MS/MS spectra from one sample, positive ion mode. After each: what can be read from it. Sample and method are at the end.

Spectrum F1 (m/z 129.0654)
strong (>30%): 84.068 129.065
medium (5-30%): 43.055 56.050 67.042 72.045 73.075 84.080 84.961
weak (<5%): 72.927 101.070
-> Likely formula C5H8N2O2 ([M+H]+, ion C5H9N2O2+). (p = 0.94). tR 63.8 min.

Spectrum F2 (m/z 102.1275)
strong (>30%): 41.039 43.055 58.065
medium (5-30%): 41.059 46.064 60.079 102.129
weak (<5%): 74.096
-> Fragment formulas: 74.096 C4H12N+, 58.065 C3H8N+, 46.064 C2H8N+, 41.039 C3H5+. Composition C6H16N+; not identified further. Class: Organonitrogen compounds. (p = 0.99). tR 66.8 min.

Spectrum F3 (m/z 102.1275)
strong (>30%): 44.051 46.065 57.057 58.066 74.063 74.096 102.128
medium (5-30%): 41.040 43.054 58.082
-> Likely formula C6H15N ([M+H]+, ion C6H16N+). Class: Organonitrogen compounds. (p = 0.91). tR 65.7 min.
Chance of each structure for C6H15N [M+H]+: Triethylamine, CCN(CC)CC 0.44; not listed 0.56

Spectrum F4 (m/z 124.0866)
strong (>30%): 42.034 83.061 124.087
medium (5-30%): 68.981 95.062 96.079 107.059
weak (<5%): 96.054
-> Composition C6H10N3+; not identified further. (p = 0.98). tR 63.9 min.

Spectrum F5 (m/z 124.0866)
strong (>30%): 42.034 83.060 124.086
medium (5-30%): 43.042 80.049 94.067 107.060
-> Composition C6H10N3+; not identified further. (p = 1.00). tR 65.0 min.

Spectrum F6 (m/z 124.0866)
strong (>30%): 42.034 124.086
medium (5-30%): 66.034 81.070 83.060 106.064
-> Composition C6H10N3+; not identified further. (p = 1.00). tR 65.6 min.

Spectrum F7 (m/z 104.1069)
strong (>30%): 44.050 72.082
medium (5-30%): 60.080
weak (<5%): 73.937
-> Composition C5H14NO+; not identified further. (p = 0.92). tR 65.0 min.

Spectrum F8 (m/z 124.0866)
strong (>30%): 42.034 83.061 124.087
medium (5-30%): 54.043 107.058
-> Composition C6H10N3+; not identified further. (p = 1.00). tR 66.1 min.

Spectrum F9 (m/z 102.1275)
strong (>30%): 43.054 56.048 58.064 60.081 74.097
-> Fragment formulas: 60.081 C3H10N+, 58.064 C3H8N+, 43.054 C3H7+. Composition C6H16N+; not identified further. (p = 0.99). tR 66.2 min.

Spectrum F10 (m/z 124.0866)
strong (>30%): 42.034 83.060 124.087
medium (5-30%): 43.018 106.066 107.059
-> Composition C6H10N3+; not identified further. (p = 1.00). tR 67.2 min.

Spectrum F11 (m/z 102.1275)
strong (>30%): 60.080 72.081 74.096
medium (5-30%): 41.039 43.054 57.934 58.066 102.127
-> Likely formula C6H15N ([M+H]+, ion C6H16N+). (p = 0.94). tR 65.1 min.
Chance of each structure for C6H15N [M+H]+: Dipropylamine, CCCNCCC 0.21; Triethylamine, CCN(CC)CC 0.07; not listed 0.72

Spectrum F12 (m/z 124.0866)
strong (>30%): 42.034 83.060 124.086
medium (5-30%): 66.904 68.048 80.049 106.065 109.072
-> Composition C6H10N3+; not identified further. (p = 1.00). tR 64.5 min.

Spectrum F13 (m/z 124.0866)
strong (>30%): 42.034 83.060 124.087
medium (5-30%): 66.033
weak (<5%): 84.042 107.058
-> Fragment formulas: 83.060 C4H7N2+, 42.034 C2H4N+. Composition C6H10N3+; not identified further. (p = 0.98). tR 67.7 min.

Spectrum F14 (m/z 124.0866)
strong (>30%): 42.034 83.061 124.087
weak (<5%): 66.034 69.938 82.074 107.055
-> Assigned ions: 83.061 C4H7N2+, 66.034 C4H4N+, 42.034 C2H4N+. Composition C6H10N3+; not identified further. (p = 0.98). tR 65.6 min.

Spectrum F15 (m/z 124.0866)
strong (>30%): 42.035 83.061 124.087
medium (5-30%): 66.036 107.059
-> Fragment formulas: 107.059 C6H7N2+, 83.061 C4H7N2+, 42.035 C2H4N+. Composition C6H10N3+; not identified further. (p = 1.00). tR 67.7 min.

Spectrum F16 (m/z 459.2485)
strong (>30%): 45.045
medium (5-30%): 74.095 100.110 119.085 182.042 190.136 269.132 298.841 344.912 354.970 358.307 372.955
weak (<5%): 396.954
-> No confident match or formula. tR 64.1 min.

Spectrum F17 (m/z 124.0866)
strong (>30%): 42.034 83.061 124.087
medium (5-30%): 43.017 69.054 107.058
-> Composition C6H10N3+; not identified further. (p = 1.00). tR 66.6 min.

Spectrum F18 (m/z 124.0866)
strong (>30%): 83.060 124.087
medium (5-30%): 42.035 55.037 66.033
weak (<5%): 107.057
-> Fragments: 83.060 C4H7N2+, 66.033 C4H4N+, 42.035 C2H4N+. Composition C6H10N3+; not identified further. (p = 1.00). tR 64.0 min.

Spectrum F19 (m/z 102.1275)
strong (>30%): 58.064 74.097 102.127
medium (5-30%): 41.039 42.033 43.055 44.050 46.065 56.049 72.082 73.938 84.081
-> Likely formula C6H15N ([M+H]+, ion C6H16N+). (p = 0.91). tR 67.3 min.
Chance of each structure for C6H15N [M+H]+: hexylamine, CCCCCCN 0.15; Dipropylamine, CCCNCCC 0.04; not listed 0.81

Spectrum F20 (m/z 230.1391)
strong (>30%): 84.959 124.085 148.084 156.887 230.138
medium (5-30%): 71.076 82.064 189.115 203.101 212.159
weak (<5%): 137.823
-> Not annotated. tR 65.9 min.

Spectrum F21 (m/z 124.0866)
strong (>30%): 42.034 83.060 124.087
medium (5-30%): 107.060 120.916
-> Composition C6H10N3+; not identified further. (p = 1.00). tR 67.2 min.

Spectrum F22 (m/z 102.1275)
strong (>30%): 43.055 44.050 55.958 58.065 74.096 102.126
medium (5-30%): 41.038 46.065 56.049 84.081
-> Composition C6H16N+; not identified further. (p = 0.99). tR 64.0 min.

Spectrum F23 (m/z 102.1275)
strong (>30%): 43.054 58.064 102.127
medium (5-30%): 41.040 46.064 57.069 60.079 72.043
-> Composition C6H16N+; not identified further. (p = 1.00). tR 67.3 min.

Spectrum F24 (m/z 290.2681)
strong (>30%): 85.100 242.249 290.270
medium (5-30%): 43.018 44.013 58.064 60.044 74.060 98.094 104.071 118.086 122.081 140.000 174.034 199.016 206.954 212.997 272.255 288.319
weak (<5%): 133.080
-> Composition C16H36NO3+; not identified further. (p = 0.96). tR 65.2 min.

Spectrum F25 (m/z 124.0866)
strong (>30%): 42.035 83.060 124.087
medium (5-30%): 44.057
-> Composition C6H10N3+; not identified further. (p = 1.00). tR 65.1 min.

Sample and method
Organism: Homo sapiens
Instrument: 6545 Q-TOF LC/MS
Dose: 10 uL injection
Title: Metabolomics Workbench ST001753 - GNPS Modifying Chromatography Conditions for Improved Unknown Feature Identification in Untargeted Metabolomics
Tags: GNPS
